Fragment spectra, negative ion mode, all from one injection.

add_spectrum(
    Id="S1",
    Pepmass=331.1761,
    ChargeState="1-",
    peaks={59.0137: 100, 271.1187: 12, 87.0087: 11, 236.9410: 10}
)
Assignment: Ion formula C16H27O7-; adduct and structure open. Eluted at 27.8 min. Collision energy 30.
Fragment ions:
  59.0137 C2H3O2-
  87.0087 C3H3O3-
  271.1187 C13H19O6- loss of C3H8O

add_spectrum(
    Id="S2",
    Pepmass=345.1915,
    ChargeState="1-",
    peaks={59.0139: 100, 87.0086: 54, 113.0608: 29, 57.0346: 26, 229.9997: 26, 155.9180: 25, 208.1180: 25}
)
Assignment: Ion formula C17H29O7-; adduct and structure open. Eluted at 27.9 min. Collision energy 30.
Fragment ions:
  57.0346 C3H5O-
  59.0139 C2H3O2-
  87.0086 C3H3O3-
  113.0608 C6H9O2-

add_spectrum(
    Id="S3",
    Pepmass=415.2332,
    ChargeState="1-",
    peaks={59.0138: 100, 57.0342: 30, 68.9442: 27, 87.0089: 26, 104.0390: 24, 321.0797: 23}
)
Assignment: Ion formula C21H35O8-; adduct and structure open. Eluted at 27.9 min. Collision energy 30.
Fragment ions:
  57.0342 C3H5O-
  59.0138 C2H3O2-
  87.0089 C3H3O3-

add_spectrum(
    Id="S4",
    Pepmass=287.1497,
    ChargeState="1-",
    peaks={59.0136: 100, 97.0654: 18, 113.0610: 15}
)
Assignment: Ion formula C14H23O6-; adduct and structure open. Eluted at 27.9 min. Collision energy 30.
Fragment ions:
  59.0136 C2H3O2-
  97.0654 C6H9O-
  113.0610 C6H9O2-

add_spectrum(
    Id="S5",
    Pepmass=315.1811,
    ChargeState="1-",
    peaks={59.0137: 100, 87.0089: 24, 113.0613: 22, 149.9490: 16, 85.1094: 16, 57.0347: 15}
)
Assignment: Ion formula C16H27O6-; adduct and structure open. Eluted at 27.9 min. Collision energy 30.
Fragment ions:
  57.0347 C3H5O-
  59.0137 C2H3O2-
  87.0089 C3H3O3-
  113.0613 C6H9O2-

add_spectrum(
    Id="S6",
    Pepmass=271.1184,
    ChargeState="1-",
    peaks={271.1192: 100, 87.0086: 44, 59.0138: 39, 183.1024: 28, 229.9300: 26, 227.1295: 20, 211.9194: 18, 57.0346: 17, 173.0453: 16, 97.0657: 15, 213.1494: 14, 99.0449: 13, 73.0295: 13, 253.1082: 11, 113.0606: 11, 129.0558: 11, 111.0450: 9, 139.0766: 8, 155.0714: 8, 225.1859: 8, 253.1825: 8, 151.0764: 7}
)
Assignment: Ion formula C13H19O6-; adduct and structure open. Eluted at 27.9 min. Collision energy 30.
Fragment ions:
  57.0346 C3H5O-
  59.0138 C2H3O2-
  73.0295 C3H5O2-
  87.0086 C3H3O3-
  97.0657 C6H9O-
  99.0449 C5H7O2-
  111.0450 C6H7O2-
  113.0606 C6H9O2-
  129.0558 C6H9O3-
  139.0766 C8H11O2-
  151.0764 C9H11O2-
  155.0714 C8H11O3-
  173.0453 C7H9O5- loss of C6H10O
  183.1024 C10H15O3- loss of C3H4O3
  227.1295 C12H19O4- loss of CO2
  253.1082 C13H17O5- loss of H2O
  271.1192 precursor

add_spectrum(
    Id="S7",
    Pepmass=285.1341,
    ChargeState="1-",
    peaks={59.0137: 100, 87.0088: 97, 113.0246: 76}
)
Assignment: Ion formula C14H21O6-; adduct and structure open. Eluted at 27.9 min. Collision energy 30.
Fragment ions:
  59.0137 C2H3O2-
  87.0088 C3H3O3-
  113.0246 C5H5O3-

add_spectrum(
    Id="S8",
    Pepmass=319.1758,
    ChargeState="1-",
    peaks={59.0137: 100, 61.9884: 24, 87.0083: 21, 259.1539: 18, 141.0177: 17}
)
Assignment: Ion formula C15H27O7-; adduct and structure open. Eluted at 27.9 min. Collision energy 30.
Fragment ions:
  59.0137 C2H3O2-
  87.0083 C3H3O3-

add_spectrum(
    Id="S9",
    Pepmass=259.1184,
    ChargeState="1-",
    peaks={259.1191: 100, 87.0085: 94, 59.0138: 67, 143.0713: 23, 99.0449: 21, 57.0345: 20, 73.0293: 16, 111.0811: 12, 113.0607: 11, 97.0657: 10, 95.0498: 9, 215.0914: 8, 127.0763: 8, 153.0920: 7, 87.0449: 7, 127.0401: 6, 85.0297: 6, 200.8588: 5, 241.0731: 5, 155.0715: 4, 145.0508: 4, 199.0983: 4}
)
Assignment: Ion formula C12H19O6-; adduct and structure open. Eluted at 27.9 min. Collision energy 30.
Fragment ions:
  57.0345 C3H5O-
  59.0138 C2H3O2-
  73.0293 C3H5O2-
  85.0297 C4H5O2-
  87.0085 C3H3O3-
  87.0449 C4H7O2-
  95.0498 C6H7O-
  97.0657 C6H9O-
  99.0449 C5H7O2-
  111.0811 C7H11O-
  113.0607 C6H9O2-
  127.0401 C6H7O3-
  127.0763 C7H11O2-
  143.0713 C7H11O3-
  145.0508 C6H9O4-
  153.0920 C9H13O2-
  155.0715 C8H11O3-
  199.0983 C10H15O4- loss of C2H4O2
  215.0914 C10H15O5- loss of C2H4O
  259.1191 precursor

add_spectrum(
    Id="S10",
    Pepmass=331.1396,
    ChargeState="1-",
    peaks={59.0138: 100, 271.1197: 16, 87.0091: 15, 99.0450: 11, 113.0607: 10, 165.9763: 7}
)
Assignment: Ion formula C15H23O8-; adduct and structure open. Eluted at 27.9 min. Collision energy 30.
Fragment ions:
  59.0138 C2H3O2-
  87.0091 C3H3O3-
  99.0450 C5H7O2-
  113.0607 C6H9O2-

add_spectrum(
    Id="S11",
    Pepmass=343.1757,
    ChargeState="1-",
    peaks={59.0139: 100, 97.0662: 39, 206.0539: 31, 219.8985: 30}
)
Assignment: Ion formula C17H27O7-; adduct and structure open. Eluted at 27.9 min. Collision energy 30.
Fragment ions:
  59.0139 C2H3O2-
  97.0662 C6H9O-

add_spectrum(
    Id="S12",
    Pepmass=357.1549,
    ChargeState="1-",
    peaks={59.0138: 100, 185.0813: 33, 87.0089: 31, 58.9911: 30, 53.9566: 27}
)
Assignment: Ion formula C17H25O8-; adduct and structure open. Eluted at 27.9 min. Collision energy 30.
Fragment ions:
  59.0138 C2H3O2-
  87.0089 C3H3O3-
  185.0813 C9H13O4-

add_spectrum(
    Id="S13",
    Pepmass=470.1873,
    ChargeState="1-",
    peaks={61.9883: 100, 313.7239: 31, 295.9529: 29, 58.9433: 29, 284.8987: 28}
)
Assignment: Unknown. Eluted at 27.9 min. Collision energy 30.

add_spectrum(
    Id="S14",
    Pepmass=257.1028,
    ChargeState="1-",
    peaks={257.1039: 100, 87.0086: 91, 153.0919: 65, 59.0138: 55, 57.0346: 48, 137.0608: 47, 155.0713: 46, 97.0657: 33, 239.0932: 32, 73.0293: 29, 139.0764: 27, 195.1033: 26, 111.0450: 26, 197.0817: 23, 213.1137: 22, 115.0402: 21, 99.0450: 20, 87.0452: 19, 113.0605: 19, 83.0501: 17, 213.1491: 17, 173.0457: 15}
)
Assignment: Ion formula C12H17O6-; adduct and structure open. Eluted at 27.9 min. Collision energy 30.
Fragment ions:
  57.0346 C3H5O-
  59.0138 C2H3O2-
  73.0293 C3H5O2-
  83.0501 C5H7O-
  87.0086 C3H3O3-
  87.0452 C4H7O2-
  97.0657 C6H9O-
  99.0450 C5H7O2-
  111.0450 C6H7O2-
  113.0605 C6H9O2-
  115.0402 C5H7O3-
  137.0608 C8H9O2-
  139.0764 C8H11O2-
  153.0919 C9H13O2-
  155.0713 C8H11O3-
  173.0457 C7H9O5- loss of C5H8O
  195.1033 C11H15O3- loss of CH2O3
  197.0817 C10H13O4- loss of C2H4O2
  213.1137 C11H17O4- loss of CO2
  239.0932 C12H15O5- loss of H2O
  257.1039 precursor

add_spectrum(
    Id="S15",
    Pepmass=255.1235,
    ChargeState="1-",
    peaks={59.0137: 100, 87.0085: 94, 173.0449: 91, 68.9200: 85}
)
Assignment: Ion formula C13H19O5-; adduct and structure open. Eluted at 27.9 min. Collision energy 30.
Fragment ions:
  59.0137 C2H3O2-
  87.0085 C3H3O3-
  173.0449 C7H9O5- loss of C6H10

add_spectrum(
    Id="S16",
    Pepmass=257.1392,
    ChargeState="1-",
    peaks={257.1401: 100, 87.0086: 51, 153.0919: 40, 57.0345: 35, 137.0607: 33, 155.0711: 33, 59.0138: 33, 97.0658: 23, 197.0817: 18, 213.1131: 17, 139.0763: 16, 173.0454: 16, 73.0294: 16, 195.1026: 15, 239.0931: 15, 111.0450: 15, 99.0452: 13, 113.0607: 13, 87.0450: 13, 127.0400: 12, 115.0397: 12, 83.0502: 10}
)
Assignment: Ion formula C13H21O5-; adduct and structure open. Eluted at 27.9 min. Collision energy 30.
Fragment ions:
  57.0345 C3H5O-
  59.0138 C2H3O2-
  73.0294 C3H5O2-
  83.0502 C5H7O-
  87.0086 C3H3O3-
  87.0450 C4H7O2-
  97.0658 C6H9O-
  99.0452 C5H7O2-
  111.0450 C6H7O2-
  113.0607 C6H9O2-
  115.0397 C5H7O3-
  127.0400 C6H7O3-
  137.0607 C8H9O2-
  139.0763 C8H11O2-
  153.0919 C9H13O2-
  155.0711 C8H11O3-
  173.0454 C7H9O5- loss of C6H12
  195.1026 C11H15O3- loss of C2H6O2
  197.0817 C10H13O4- loss of C3H8O
  213.1131 C11H17O4- loss of C2H4O
  257.1401 precursor

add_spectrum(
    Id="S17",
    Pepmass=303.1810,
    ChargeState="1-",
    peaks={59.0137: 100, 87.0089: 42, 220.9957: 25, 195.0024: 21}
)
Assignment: Ion formula C15H27O6-; adduct and structure open. Eluted at 27.9 min. Collision energy 30.
Fragment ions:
  59.0137 C2H3O2-
  87.0089 C3H3O3-

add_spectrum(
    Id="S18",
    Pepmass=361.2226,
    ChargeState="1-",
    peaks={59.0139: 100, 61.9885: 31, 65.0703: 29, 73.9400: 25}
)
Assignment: Ion formula C18H33O7-; adduct and structure open. Eluted at 27.9 min. Collision energy 30.
Fragment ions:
  59.0139 C2H3O2-

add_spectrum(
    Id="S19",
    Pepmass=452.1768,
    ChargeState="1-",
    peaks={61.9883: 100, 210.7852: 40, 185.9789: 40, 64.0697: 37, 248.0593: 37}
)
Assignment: No confident match or formula. Eluted at 28.0 min. Collision energy 30.

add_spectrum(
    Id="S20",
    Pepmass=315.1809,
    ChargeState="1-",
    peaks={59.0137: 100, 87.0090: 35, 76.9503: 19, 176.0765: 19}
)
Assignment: Ion formula C16H27O6-; adduct and structure open. Eluted at 28.0 min. Collision energy 30.
Fragment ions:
  59.0137 C2H3O2-
  87.0090 C3H3O3-

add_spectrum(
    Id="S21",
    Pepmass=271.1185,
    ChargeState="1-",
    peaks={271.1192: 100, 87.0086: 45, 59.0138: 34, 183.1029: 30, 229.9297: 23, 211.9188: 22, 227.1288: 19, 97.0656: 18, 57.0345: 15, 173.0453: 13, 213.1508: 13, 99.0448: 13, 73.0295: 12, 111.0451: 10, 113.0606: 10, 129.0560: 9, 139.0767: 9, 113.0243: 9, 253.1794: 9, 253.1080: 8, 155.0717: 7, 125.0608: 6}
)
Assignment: Ion formula C13H19O6-; adduct and structure open. Eluted at 28.0 min. Collision energy 30.
Fragment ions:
  57.0345 C3H5O-
  59.0138 C2H3O2-
  73.0295 C3H5O2-
  87.0086 C3H3O3-
  97.0656 C6H9O-
  99.0448 C5H7O2-
  111.0451 C6H7O2-
  113.0243 C5H5O3-
  113.0606 C6H9O2-
  125.0608 C7H9O2-
  129.0560 C6H9O3-
  139.0767 C8H11O2-
  155.0717 C8H11O3-
  173.0453 C7H9O5- loss of C6H10O
  183.1029 C10H15O3- loss of C3H4O3
  227.1288 C12H19O4- loss of CO2
  253.1080 C13H17O5- loss of H2O
  271.1192 precursor

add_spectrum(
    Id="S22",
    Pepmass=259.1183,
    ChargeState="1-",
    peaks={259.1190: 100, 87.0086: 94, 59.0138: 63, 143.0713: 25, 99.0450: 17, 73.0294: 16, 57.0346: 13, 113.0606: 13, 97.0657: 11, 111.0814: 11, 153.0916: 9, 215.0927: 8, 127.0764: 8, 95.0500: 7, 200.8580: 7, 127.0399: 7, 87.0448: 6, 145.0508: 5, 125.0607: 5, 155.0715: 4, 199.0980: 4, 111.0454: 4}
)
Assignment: Ion formula C12H19O6-; adduct and structure open. Eluted at 28.0 min. Collision energy 30.
Fragment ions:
  57.0346 C3H5O-
  59.0138 C2H3O2-
  73.0294 C3H5O2-
  87.0086 C3H3O3-
  87.0448 C4H7O2-
  95.0500 C6H7O-
  97.0657 C6H9O-
  99.0450 C5H7O2-
  111.0454 C6H7O2-
  111.0814 C7H11O-
  113.0606 C6H9O2-
  125.0607 C7H9O2-
  127.0399 C6H7O3-
  127.0764 C7H11O2-
  143.0713 C7H11O3-
  145.0508 C6H9O4-
  153.0916 C9H13O2-
  155.0715 C8H11O3-
  199.0980 C10H15O4- loss of C2H4O2
  215.0927 C10H15O5- loss of C2H4O
  259.1190 precursor

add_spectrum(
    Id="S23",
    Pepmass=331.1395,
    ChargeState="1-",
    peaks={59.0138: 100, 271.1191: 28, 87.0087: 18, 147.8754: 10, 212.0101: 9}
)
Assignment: Ion formula C15H23O8-; adduct and structure open. Eluted at 28.0 min. Collision energy 30.
Fragment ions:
  59.0138 C2H3O2-
  87.0087 C3H3O3-
  271.1191 C13H19O6- loss of C2H4O2

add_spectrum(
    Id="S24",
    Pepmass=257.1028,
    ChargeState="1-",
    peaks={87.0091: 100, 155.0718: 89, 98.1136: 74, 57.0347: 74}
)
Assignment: Ion formula C12H17O6-; adduct and structure open. Eluted at 28.0 min. Collision energy 30.
Fragment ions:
  57.0347 C3H5O-
  87.0091 C3H3O3-
  155.0718 C8H11O3-

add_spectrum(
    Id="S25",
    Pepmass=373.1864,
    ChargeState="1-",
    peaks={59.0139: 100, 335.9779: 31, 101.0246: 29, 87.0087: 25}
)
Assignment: Ion formula C18H29O8-; adduct and structure open. Eluted at 28.0 min. Collision energy 30.
Fragment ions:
  59.0139 C2H3O2-
  87.0087 C3H3O3-
  101.0246 C4H5O3-

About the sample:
Source: Caenorhabditis elegans
Mass spectrometer: Thermo Orbitrap ID-X Tribrid
Sample metadata: genotype: wild type; material: whole worms (day 1 adults); time: day 1 adult; method: negative mode lipidomics, C18; medium: NGM plates with OP50, 51 mM NaCl; sample source: C.Elegans tissue
Study: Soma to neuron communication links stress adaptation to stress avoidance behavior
